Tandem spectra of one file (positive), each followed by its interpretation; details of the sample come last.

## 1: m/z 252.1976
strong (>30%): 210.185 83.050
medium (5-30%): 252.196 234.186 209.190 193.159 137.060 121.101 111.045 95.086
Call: Ion formula C15H26NO2+; adduct and structure open. Estimated probability 0.99. Retention 58.8 min.
Assigned peaks: 83.050: C5H7O+ loss of C10H19NO | 95.086: C7H11+ loss of C8H15NO2 | 111.045: C6H7O2+ loss of C9H19N | 121.101: C9H13+ loss of C6H13NO2 | 137.060: C8H9O2+ loss of C7H17N | 193.159: C13H21O+ loss of C2H5NO | 209.190: C14H25O+ loss of HNCO | 210.185: C13H24NO+ loss of C2H2O | 234.186: C15H24NO+ loss of H2O | 252.196: precursor

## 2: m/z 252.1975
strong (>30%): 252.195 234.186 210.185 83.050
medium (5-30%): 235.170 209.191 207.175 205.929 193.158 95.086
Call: Ion formula C15H26NO2+; adduct and structure open. Estimated probability 0.99. Retention 58.8 min.
Assigned peaks: 83.050: C5H7O+ loss of C10H19NO | 95.086: C7H11+ loss of C8H15NO2 | 193.158: C13H21O+ loss of C2H5NO | 207.175: C14H23O+ loss of CH3NO | 209.191: C14H25O+ loss of HNCO | 210.185: C13H24NO+ loss of C2H2O | 234.186: C15H24NO+ loss of H2O | 235.170: C15H23O2+ loss of NH3 | 252.195: precursor

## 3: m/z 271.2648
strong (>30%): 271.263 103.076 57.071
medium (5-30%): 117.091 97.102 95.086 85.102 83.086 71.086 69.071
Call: Ion C17H35O2+, likely [M+H]+ of C17H34O2; structure open. Class: Fatty Acyls. Estimated probability 0.97. Retention 59.0 min.
Assigned peaks: 57.071: C4H9+ | 69.071: C5H9+ | 71.086: C5H11+ | 83.086: C6H11+ loss of C11H24O2 | 85.102: C6H13+ loss of C11H22O2 | 95.086: C7H11+ loss of C10H24O2 | 97.102: C7H13+ loss of C10H22O2 | 103.076: C5H11O2+ loss of C12H24 | 117.091: C6H13O2+ loss of C11H22 | 271.263: precursor
Chance of each structure for C17H34O2 [M+H]+: Methyl hexadecanoate, CCCCCCCCCCCCCCCC(=O)OC, p=0.37 | none of these, p=0.63

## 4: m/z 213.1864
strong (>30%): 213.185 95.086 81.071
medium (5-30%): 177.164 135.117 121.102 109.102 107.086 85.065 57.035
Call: Ion C13H25O2+, likely [M+H]+ of C13H24O2; structure open. Estimated probability 0.92. Retention 58.8 min.
Assigned peaks: 57.035: C3H5O+ loss of C10H20O | 81.071: C6H9+ loss of C7H16O2 | 85.065: C5H9O+ loss of C8H16O | 95.086: C7H11+ loss of C6H14O2 | 107.086: C8H11+ loss of C5H14O2 | 109.102: C8H13+ loss of C5H12O2 | 135.117: C10H15+ loss of C3H10O2 | 177.164: C13H21+ loss of 2 H2O | 213.185: precursor

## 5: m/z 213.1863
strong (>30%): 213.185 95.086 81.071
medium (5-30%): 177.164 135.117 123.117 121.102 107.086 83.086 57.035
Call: Ion C13H25O2+, likely [M+H]+ of C13H24O2; structure open. Estimated probability 0.92. Retention 58.9 min.
Assigned peaks: 57.035: C3H5O+ loss of C10H20O | 81.071: C6H9+ loss of C7H16O2 | 83.086: C6H11+ loss of C7H14O2 | 95.086: C7H11+ loss of C6H14O2 | 107.086: C8H11+ loss of C5H14O2 | 123.117: C9H15+ loss of C4H10O2 | 135.117: C10H15+ loss of C3H10O2 | 177.164: C13H21+ loss of 2 H2O | 213.185: precursor

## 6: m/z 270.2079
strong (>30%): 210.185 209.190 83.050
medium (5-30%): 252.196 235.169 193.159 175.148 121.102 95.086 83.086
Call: Ion formula C15H28NO3+; adduct and structure open. Estimated probability 1.00. Retention 58.7 min.
Assigned peaks: 83.050: C5H7O+ loss of C10H21NO2 | 83.086: C6H11+ loss of C9H17NO3 | 95.086: C7H11+ loss of C8H17NO3 | 121.102: C9H13+ loss of C6H15NO3 | 175.148: C13H19+ loss of C2H9NO3 | 193.159: C13H21O+ loss of C2H7NO2 | 209.190: C14H25O+ loss of CH3NO2 | 210.185: C13H24NO+ loss of C2H4O2 | 235.169: C15H23O2+ loss of H2O + NH3 | 252.196: C15H26NO2+ loss of H2O

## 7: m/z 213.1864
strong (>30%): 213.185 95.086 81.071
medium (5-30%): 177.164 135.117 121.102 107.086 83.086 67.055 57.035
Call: Ion C13H25O2+, likely [M+H]+ of C13H24O2; structure open. Estimated probability 0.92. Retention 58.9 min.
Assigned peaks: 57.035: C3H5O+ loss of C10H20O | 67.055: C5H7+ loss of C8H18O2 | 81.071: C6H9+ loss of C7H16O2 | 83.086: C6H11+ loss of C7H14O2 | 95.086: C7H11+ loss of C6H14O2 | 107.086: C8H11+ loss of C5H14O2 | 135.117: C10H15+ loss of C3H10O2 | 177.164: C13H21+ loss of 2 H2O | 213.185: precursor

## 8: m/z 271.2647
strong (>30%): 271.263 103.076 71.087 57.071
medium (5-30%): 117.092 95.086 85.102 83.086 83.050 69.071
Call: Ion C17H35O2+, likely [M+H]+ of C17H34O2; structure open. Class: Fatty Acyls. Estimated probability 0.96. Retention 58.9 min.
Assigned peaks: 57.071: C4H9+ | 69.071: C5H9+ | 71.087: C5H11+ | 83.050: C5H7O+ loss of C12H28O | 83.086: C6H11+ loss of C11H24O2 | 85.102: C6H13+ loss of C11H22O2 | 95.086: C7H11+ loss of C10H24O2 | 103.076: C5H11O2+ loss of C12H24 | 117.092: C6H13O2+ loss of C11H22 | 271.263: precursor
Chance of each structure for C17H34O2 [M+H]+: Methyl hexadecanoate, CCCCCCCCCCCCCCCC(=O)OC, p=0.37 | none of these, p=0.63

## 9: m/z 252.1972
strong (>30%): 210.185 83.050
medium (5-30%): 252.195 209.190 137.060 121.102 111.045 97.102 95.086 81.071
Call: Ion formula C15H26NO2+; adduct and structure open. Estimated probability 0.99. Retention 58.7 min.
Assigned peaks: 81.071: C6H9+ loss of C9H17NO2 | 83.050: C5H7O+ loss of C10H19NO | 95.086: C7H11+ loss of C8H15NO2 | 97.102: C7H13+ loss of C8H13NO2 | 111.045: C6H7O2+ loss of C9H19N | 121.102: C9H13+ loss of C6H13NO2 | 137.060: C8H9O2+ loss of C7H17N | 209.190: C14H25O+ loss of HNCO | 210.185: C13H24NO+ loss of C2H2O | 252.195: precursor

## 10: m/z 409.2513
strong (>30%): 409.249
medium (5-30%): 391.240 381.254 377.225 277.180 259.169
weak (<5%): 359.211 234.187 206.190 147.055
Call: Ion formula C25H33N2O3+; adduct and structure open. Estimated probability 0.99. Retention 58.9 min.
Assigned peaks: 147.055: C8H7N2O+ | 206.190: C14H24N+ | 234.187: C15H24NO+ loss of C10H9NO2 | 259.169: C17H23O2+ loss of C8H10N2O | 277.180: C17H25O3+ loss of C8H8N2 | 359.211: C24H27N2O+ loss of CH6O2 | 377.225: C24H29N2O2+ loss of CH4O | 381.254: C24H33N2O2+ loss of CO | 391.240: C25H31N2O2+ loss of H2O | 409.249: precursor

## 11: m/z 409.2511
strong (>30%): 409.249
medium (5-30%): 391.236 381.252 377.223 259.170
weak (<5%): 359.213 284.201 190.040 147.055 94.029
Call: Ion formula C25H33N2O3+; adduct and structure open. Estimated probability 0.99. Retention 59.0 min.
Assigned peaks: 94.029: C5H4NO+ | 147.055: C8H7N2O+ | 259.170: C17H23O2+ loss of C8H10N2O | 284.201: C19H26NO+ loss of C6H7NO2 | 359.213: C24H27N2O+ loss of CH6O2 | 377.223: C24H29N2O2+ loss of CH4O | 409.249: precursor

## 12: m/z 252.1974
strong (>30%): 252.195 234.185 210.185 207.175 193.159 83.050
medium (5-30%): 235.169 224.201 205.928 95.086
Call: Ion formula C15H26NO2+; adduct and structure open. Estimated probability 0.99. Retention 58.8 min.
Assigned peaks: 83.050: C5H7O+ loss of C10H19NO | 95.086: C7H11+ loss of C8H15NO2 | 193.159: C13H21O+ loss of C2H5NO | 207.175: C14H23O+ loss of CH3NO | 210.185: C13H24NO+ loss of C2H2O | 224.201: C14H26NO+ loss of CO | 234.185: C15H24NO+ loss of H2O | 235.169: C15H23O2+ loss of NH3 | 252.195: precursor

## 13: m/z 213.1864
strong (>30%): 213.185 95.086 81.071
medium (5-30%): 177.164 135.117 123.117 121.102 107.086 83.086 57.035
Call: Ion C13H25O2+, likely [M+H]+ of C13H24O2; structure open. Estimated probability 0.92. Retention 58.8 min.
Assigned peaks: 57.035: C3H5O+ loss of C10H20O | 81.071: C6H9+ loss of C7H16O2 | 83.086: C6H11+ loss of C7H14O2 | 95.086: C7H11+ loss of C6H14O2 | 107.086: C8H11+ loss of C5H14O2 | 123.117: C9H15+ loss of C4H10O2 | 135.117: C10H15+ loss of C3H10O2 | 177.164: C13H21+ loss of 2 H2O | 213.185: precursor

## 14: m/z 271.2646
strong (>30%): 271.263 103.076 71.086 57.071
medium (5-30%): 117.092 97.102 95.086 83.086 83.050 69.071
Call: Ion C17H35O2+, likely [M+H]+ of C17H34O2; structure open. Class: Fatty Acyls. Estimated probability 0.96. Retention 58.8 min.
Assigned peaks: 57.071: C4H9+ | 69.071: C5H9+ | 71.086: C5H11+ | 83.050: C5H7O+ loss of C12H28O | 83.086: C6H11+ loss of C11H24O2 | 95.086: C7H11+ loss of C10H24O2 | 97.102: C7H13+ loss of C10H22O2 | 103.076: C5H11O2+ loss of C12H24 | 117.092: C6H13O2+ loss of C11H22 | 271.263: precursor
Chance of each structure for C17H34O2 [M+H]+: Methyl hexadecanoate, CCCCCCCCCCCCCCCC(=O)OC, p=0.37 | none of these, p=0.63

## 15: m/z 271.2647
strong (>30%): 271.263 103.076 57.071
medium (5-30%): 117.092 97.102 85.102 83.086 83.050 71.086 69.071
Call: Ion C17H35O2+, likely [M+H]+ of C17H34O2; structure open. Class: Fatty Acyls. Estimated probability 0.97. Retention 58.9 min.
Assigned peaks: 57.071: C4H9+ | 69.071: C5H9+ | 71.086: C5H11+ | 83.050: C5H7O+ loss of C12H28O | 83.086: C6H11+ loss of C11H24O2 | 85.102: C6H13+ loss of C11H22O2 | 97.102: C7H13+ loss of C10H22O2 | 103.076: C5H11O2+ loss of C12H24 | 117.092: C6H13O2+ loss of C11H22 | 271.263: precursor
Chance of each structure for C17H34O2 [M+H]+: Methyl hexadecanoate, CCCCCCCCCCCCCCCC(=O)OC, p=0.37 | none of these, p=0.63

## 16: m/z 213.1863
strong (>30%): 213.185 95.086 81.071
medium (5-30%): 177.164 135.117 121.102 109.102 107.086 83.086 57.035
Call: Ion C13H25O2+, likely [M+H]+ of C13H24O2; structure open. Estimated probability 0.92. Retention 58.8 min.
Assigned peaks: 57.035: C3H5O+ loss of C10H20O | 81.071: C6H9+ loss of C7H16O2 | 83.086: C6H11+ loss of C7H14O2 | 95.086: C7H11+ loss of C6H14O2 | 107.086: C8H11+ loss of C5H14O2 | 109.102: C8H13+ loss of C5H12O2 | 135.117: C10H15+ loss of C3H10O2 | 177.164: C13H21+ loss of 2 H2O | 213.185: precursor

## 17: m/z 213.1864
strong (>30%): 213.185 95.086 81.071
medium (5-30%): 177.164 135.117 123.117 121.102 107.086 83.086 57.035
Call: Ion C13H25O2+, likely [M+H]+ of C13H24O2; structure open. Estimated probability 0.92. Retention 58.9 min.
Assigned peaks: 57.035: C3H5O+ loss of C10H20O | 81.071: C6H9+ loss of C7H16O2 | 83.086: C6H11+ loss of C7H14O2 | 95.086: C7H11+ loss of C6H14O2 | 107.086: C8H11+ loss of C5H14O2 | 123.117: C9H15+ loss of C4H10O2 | 135.117: C10H15+ loss of C3H10O2 | 177.164: C13H21+ loss of 2 H2O | 213.185: precursor

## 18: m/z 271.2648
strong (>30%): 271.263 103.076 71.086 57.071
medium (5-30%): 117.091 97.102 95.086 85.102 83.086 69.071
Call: Ion C17H35O2+, likely [M+H]+ of C17H34O2; structure open. Class: Fatty Acyls. Estimated probability 0.97. Retention 58.9 min.
Assigned peaks: 57.071: C4H9+ | 69.071: C5H9+ | 71.086: C5H11+ | 83.086: C6H11+ loss of C11H24O2 | 85.102: C6H13+ loss of C11H22O2 | 95.086: C7H11+ loss of C10H24O2 | 97.102: C7H13+ loss of C10H22O2 | 103.076: C5H11O2+ loss of C12H24 | 117.091: C6H13O2+ loss of C11H22 | 271.263: precursor
Chance of each structure for C17H34O2 [M+H]+: Methyl hexadecanoate, CCCCCCCCCCCCCCCC(=O)OC, p=0.38 | none of these, p=0.62

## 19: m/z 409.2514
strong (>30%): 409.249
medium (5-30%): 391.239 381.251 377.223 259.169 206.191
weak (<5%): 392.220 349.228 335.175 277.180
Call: Ion formula C25H33N2O3+; adduct and structure open. Estimated probability 0.99. Retention 58.8 min.
Assigned peaks: 206.191: C14H24N+ | 259.169: C17H23O2+ loss of C8H10N2O | 277.180: C17H25O3+ loss of C8H8N2 | 335.175: C21H23N2O2+ loss of C4H10O | 349.228: C23H29N2O+ loss of C2H4O2 | 377.223: C24H29N2O2+ loss of CH4O | 391.239: C25H31N2O2+ loss of H2O | 409.249: precursor

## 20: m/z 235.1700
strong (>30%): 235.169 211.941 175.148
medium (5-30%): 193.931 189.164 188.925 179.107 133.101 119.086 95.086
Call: Ion formula C15H23O2+; adduct and structure open. Estimated probability 1.00. Retention 58.7 min.
Assigned peaks: 95.086: C7H11+ loss of C8H12O2 | 119.086: C9H11+ loss of C6H12O2 | 133.101: C10H13+ loss of C5H10O2 | 175.148: C13H19+ loss of C2H4O2 | 179.107: C11H15O2+ loss of C4H8 | 189.164: C14H21+ loss of CH2O2 | 235.169: precursor

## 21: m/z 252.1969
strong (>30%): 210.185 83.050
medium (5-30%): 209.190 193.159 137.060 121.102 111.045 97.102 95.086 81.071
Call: Ion formula C15H26NO2+; adduct and structure open. Estimated probability 0.99. Retention 58.7 min.
Assigned peaks: 81.071: C6H9+ loss of C9H17NO2 | 83.050: C5H7O+ loss of C10H19NO | 95.086: C7H11+ loss of C8H15NO2 | 97.102: C7H13+ loss of C8H13NO2 | 111.045: C6H7O2+ loss of C9H19N | 121.102: C9H13+ loss of C6H13NO2 | 137.060: C8H9O2+ loss of C7H17N | 193.159: C13H21O+ loss of C2H5NO | 209.190: C14H25O+ loss of HNCO | 210.185: C13H24NO+ loss of C2H2O

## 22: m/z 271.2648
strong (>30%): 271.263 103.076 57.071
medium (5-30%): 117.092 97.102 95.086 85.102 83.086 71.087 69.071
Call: Ion C17H35O2+, likely [M+H]+ of C17H34O2; structure open. Class: Fatty Acyls. Estimated probability 0.98. Retention 58.9 min.
Assigned peaks: 57.071: C4H9+ | 69.071: C5H9+ | 71.087: C5H11+ | 83.086: C6H11+ loss of C11H24O2 | 85.102: C6H13+ loss of C11H22O2 | 95.086: C7H11+ loss of C10H24O2 | 97.102: C7H13+ loss of C10H22O2 | 103.076: C5H11O2+ loss of C12H24 | 117.092: C6H13O2+ loss of C11H22 | 271.263: precursor
Chance of each structure for C17H34O2 [M+H]+: Methyl hexadecanoate, CCCCCCCCCCCCCCCC(=O)OC, p=0.38 | none of these, p=0.62

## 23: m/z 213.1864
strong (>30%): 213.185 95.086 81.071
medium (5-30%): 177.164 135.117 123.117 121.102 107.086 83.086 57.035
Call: Ion C13H25O2+, likely [M+H]+ of C13H24O2; structure open. Estimated probability 0.92. Retention 58.9 min.
Assigned peaks: 57.035: C3H5O+ loss of C10H20O | 81.071: C6H9+ loss of C7H16O2 | 83.086: C6H11+ loss of C7H14O2 | 95.086: C7H11+ loss of C6H14O2 | 107.086: C8H11+ loss of C5H14O2 | 123.117: C9H15+ loss of C4H10O2 | 135.117: C10H15+ loss of C3H10O2 | 177.164: C13H21+ loss of 2 H2O | 213.185: precursor

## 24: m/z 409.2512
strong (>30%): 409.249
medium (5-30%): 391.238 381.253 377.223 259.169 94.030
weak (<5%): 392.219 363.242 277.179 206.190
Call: Ion formula C25H33N2O3+; adduct and structure open. Estimated probability 0.99. Retention 58.9 min.
Assigned peaks: 94.030: C5H4NO+ | 206.190: C14H24N+ | 259.169: C17H23O2+ loss of C8H10N2O | 363.242: C24H31N2O+ loss of CH2O2 | 377.223: C24H29N2O2+ loss of CH4O | 381.253: C24H33N2O2+ loss of CO | 391.238: C25H31N2O2+ loss of H2O | 409.249: precursor

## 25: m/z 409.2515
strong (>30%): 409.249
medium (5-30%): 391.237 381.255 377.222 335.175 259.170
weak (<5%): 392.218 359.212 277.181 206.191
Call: Ion formula C25H33N2O3+; adduct and structure open. Estimated probability 0.99. Retention 58.8 min.
Assigned peaks: 206.191: C14H24N+ | 259.170: C17H23O2+ loss of C8H10N2O | 277.181: C17H25O3+ loss of C8H8N2 | 335.175: C21H23N2O2+ loss of C4H10O | 359.212: C24H27N2O+ loss of CH6O2 | 377.222: C24H29N2O2+ loss of CH4O | 381.255: C24H33N2O2+ loss of CO | 391.237: C25H31N2O2+ loss of H2O | 409.249: precursor

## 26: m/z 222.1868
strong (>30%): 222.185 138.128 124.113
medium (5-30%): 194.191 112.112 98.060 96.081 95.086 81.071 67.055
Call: Ion formula C14H24NO+; adduct and structure open. Estimated probability 0.99. Retention 59.0 min.
Assigned peaks: 67.055: C5H7+ loss of C9H17NO | 81.071: C6H9+ loss of C8H15NO | 95.086: C7H11+ loss of C7H13NO | 96.081: C6H10N+ loss of C8H14O | 98.060: C5H8NO+ loss of C9H16 | 112.112: C7H14N+ loss of C7H10O | 124.113: C8H14N+ loss of C6H10O | 138.128: C9H16N+ loss of C5H8O | 194.191: C13H24N+ loss of CO | 222.185: precursor

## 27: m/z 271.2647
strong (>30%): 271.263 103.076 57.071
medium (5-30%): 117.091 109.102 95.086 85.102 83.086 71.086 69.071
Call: Ion C17H35O2+, likely [M+H]+ of C17H34O2; structure open. Class: Fatty Acyls. Estimated probability 0.96. Retention 59.0 min.
Assigned peaks: 57.071: C4H9+ | 69.071: C5H9+ | 71.086: C5H11+ | 83.086: C6H11+ loss of C11H24O2 | 85.102: C6H13+ loss of C11H22O2 | 95.086: C7H11+ loss of C10H24O2 | 103.076: C5H11O2+ loss of C12H24 | 109.102: C8H13+ loss of C9H22O2 | 117.091: C6H13O2+ loss of C11H22 | 271.263: precursor
Chance of each structure for C17H34O2 [M+H]+: Methyl hexadecanoate, CCCCCCCCCCCCCCCC(=O)OC, p=0.37 | none of these, p=0.63

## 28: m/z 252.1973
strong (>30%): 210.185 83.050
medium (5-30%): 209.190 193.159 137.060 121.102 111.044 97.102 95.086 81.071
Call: Ion formula C15H26NO2+; adduct and structure open. Estimated probability 0.99. Retention 58.7 min.
Assigned peaks: 81.071: C6H9+ loss of C9H17NO2 | 83.050: C5H7O+ loss of C10H19NO | 95.086: C7H11+ loss of C8H15NO2 | 97.102: C7H13+ loss of C8H13NO2 | 111.044: C6H7O2+ loss of C9H19N | 121.102: C9H13+ loss of C6H13NO2 | 137.060: C8H9O2+ loss of C7H17N | 193.159: C13H21O+ loss of C2H5NO | 209.190: C14H25O+ loss of HNCO | 210.185: C13H24NO+ loss of C2H2O

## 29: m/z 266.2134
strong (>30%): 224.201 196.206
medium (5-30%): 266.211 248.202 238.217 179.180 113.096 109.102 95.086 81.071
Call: Ion formula C16H28NO2+; adduct and structure open. Estimated probability 0.93. Retention 58.9 min.
Assigned peaks: 81.071: C6H9+ loss of C10H19NO2 | 95.086: C7H11+ loss of C9H17NO2 | 109.102: C8H13+ loss of C8H15NO2 | 113.096: C7H13O+ loss of C9H15NO | 179.180: C13H23+ loss of C3H5NO2 | 196.206: C13H26N+ loss of C3H2O2 | 224.201: C14H26NO+ loss of C2H2O | 238.217: C15H28NO+ loss of CO | 248.202: C16H26NO+ loss of H2O | 266.211: precursor

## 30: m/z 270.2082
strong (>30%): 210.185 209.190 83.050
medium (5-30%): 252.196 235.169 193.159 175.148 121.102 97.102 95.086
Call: Ion formula C15H28NO3+; adduct and structure open. Estimated probability 1.00. Retention 58.7 min.
Assigned peaks: 83.050: C5H7O+ loss of C10H21NO2 | 95.086: C7H11+ loss of C8H17NO3 | 97.102: C7H13+ loss of C8H15NO3 | 121.102: C9H13+ loss of C6H15NO3 | 175.148: C13H19+ loss of C2H9NO3 | 193.159: C13H21O+ loss of C2H7NO2 | 209.190: C14H25O+ loss of CH3NO2 | 210.185: C13H24NO+ loss of C2H4O2 | 235.169: C15H23O2+ loss of H2O + NH3 | 252.196: C15H26NO2+ loss of H2O

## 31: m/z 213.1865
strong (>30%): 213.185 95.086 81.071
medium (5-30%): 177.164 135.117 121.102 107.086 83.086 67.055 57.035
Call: Ion C13H25O2+, likely [M+H]+ of C13H24O2; structure open. Estimated probability 0.92. Retention 59.0 min.
Assigned peaks: 57.035: C3H5O+ loss of C10H20O | 67.055: C5H7+ loss of C8H18O2 | 81.071: C6H9+ loss of C7H16O2 | 83.086: C6H11+ loss of C7H14O2 | 95.086: C7H11+ loss of C6H14O2 | 107.086: C8H11+ loss of C5H14O2 | 135.117: C10H15+ loss of C3H10O2 | 177.164: C13H21+ loss of 2 H2O | 213.185: precursor

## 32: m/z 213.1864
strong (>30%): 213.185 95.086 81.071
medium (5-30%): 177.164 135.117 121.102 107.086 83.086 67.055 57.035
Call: Ion C13H25O2+, likely [M+H]+ of C13H24O2; structure open. Estimated probability 0.92. Retention 59.0 min.
Assigned peaks: 57.035: C3H5O+ loss of C10H20O | 67.055: C5H7+ loss of C8H18O2 | 81.071: C6H9+ loss of C7H16O2 | 83.086: C6H11+ loss of C7H14O2 | 95.086: C7H11+ loss of C6H14O2 | 107.086: C8H11+ loss of C5H14O2 | 135.117: C10H15+ loss of C3H10O2 | 177.164: C13H21+ loss of 2 H2O | 213.185: precursor

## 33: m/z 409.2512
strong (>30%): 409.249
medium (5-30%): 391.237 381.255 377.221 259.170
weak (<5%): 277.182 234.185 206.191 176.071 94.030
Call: Ion formula C25H33N2O3+; adduct and structure open. Estimated probability 0.99. Retention 59.0 min.
Assigned peaks: 94.030: C5H4NO+ | 176.071: C10H10NO2+ | 206.191: C14H24N+ | 234.185: C15H24NO+ loss of C10H9NO2 | 259.170: C17H23O2+ loss of C8H10N2O | 277.182: C20H23N+• | 377.221: C24H29N2O2+ loss of CH4O | 381.255: C24H33N2O2+ loss of CO | 391.237: C25H31N2O2+ loss of H2O | 409.249: precursor

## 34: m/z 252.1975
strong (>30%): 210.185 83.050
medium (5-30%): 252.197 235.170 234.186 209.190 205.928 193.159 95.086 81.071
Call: Ion formula C15H26NO2+; adduct and structure open. Estimated probability 0.99. Retention 58.8 min.
Assigned peaks: 81.071: C6H9+ loss of C9H17NO2 | 83.050: C5H7O+ loss of C10H19NO | 95.086: C7H11+ loss of C8H15NO2 | 193.159: C13H21O+ loss of C2H5NO | 209.190: C14H25O+ loss of HNCO | 210.185: C13H24NO+ loss of C2H2O | 234.186: C15H24NO+ loss of H2O | 235.170: C15H23O2+ loss of NH3 | 252.197: precursor

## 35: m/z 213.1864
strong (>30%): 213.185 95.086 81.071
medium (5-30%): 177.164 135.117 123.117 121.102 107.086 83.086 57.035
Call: Ion C13H25O2+, likely [M+H]+ of C13H24O2; structure open. Estimated probability 0.92. Retention 59.0 min.
Assigned peaks: 57.035: C3H5O+ loss of C10H20O | 81.071: C6H9+ loss of C7H16O2 | 83.086: C6H11+ loss of C7H14O2 | 95.086: C7H11+ loss of C6H14O2 | 107.086: C8H11+ loss of C5H14O2 | 123.117: C9H15+ loss of C4H10O2 | 135.117: C10H15+ loss of C3H10O2 | 177.164: C13H21+ loss of 2 H2O | 213.185: precursor

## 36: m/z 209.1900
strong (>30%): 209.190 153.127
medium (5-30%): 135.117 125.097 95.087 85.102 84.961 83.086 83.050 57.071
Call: Ion formula C14H25O+; adduct and structure open. Estimated probability 1.00. Retention 58.7 min.
Assigned peaks: 57.071: C4H9+ loss of C10H16O | 83.050: C5H7O+ loss of C9H18 | 83.086: C6H11+ loss of C8H14O | 85.102: C6H13+ loss of C8H12O | 95.087: C7H11+ loss of C7H14O | 125.097: C8H13O+ loss of C6H12 | 135.117: C10H15+ loss of C4H10O | 153.127: C10H17O+ loss of C4H8 | 209.190: precursor

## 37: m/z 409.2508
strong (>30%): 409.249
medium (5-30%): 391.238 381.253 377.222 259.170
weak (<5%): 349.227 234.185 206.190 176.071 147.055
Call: Ion formula C25H33N2O3+; adduct and structure open. Estimated probability 0.99. Retention 58.7 min.
Assigned peaks: 147.055: C8H7N2O+ | 176.071: C10H10NO2+ | 206.190: C14H24N+ | 234.185: C15H24NO+ loss of C10H9NO2 | 259.170: C17H23O2+ loss of C8H10N2O | 349.227: C23H29N2O+ loss of C2H4O2 | 377.222: C24H29N2O2+ loss of CH4O | 381.253: C24H33N2O2+ loss of CO | 391.238: C25H31N2O2+ loss of H2O | 409.249: precursor

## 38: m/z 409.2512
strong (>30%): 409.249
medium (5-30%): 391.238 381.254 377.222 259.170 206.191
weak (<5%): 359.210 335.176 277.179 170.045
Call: Ion formula C25H33N2O3+; adduct and structure open. Estimated probability 0.99. Retention 58.9 min.
Assigned peaks: 206.191: C14H24N+ | 259.170: C17H23O2+ loss of C8H10N2O | 277.179: C17H25O3+ loss of C8H8N2 | 335.176: C21H23N2O2+ loss of C4H10O | 377.222: C24H29N2O2+ loss of CH4O | 381.254: C24H33N2O2+ loss of CO | 391.238: C25H31N2O2+ loss of H2O | 409.249: precursor

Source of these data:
Organism or sample type: Streptomyces coelicolor
Mass spectrometer: Diones UltiMate 3000
Preparation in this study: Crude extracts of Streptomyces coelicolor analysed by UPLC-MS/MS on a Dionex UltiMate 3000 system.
Study: Streptomyces data August 2019
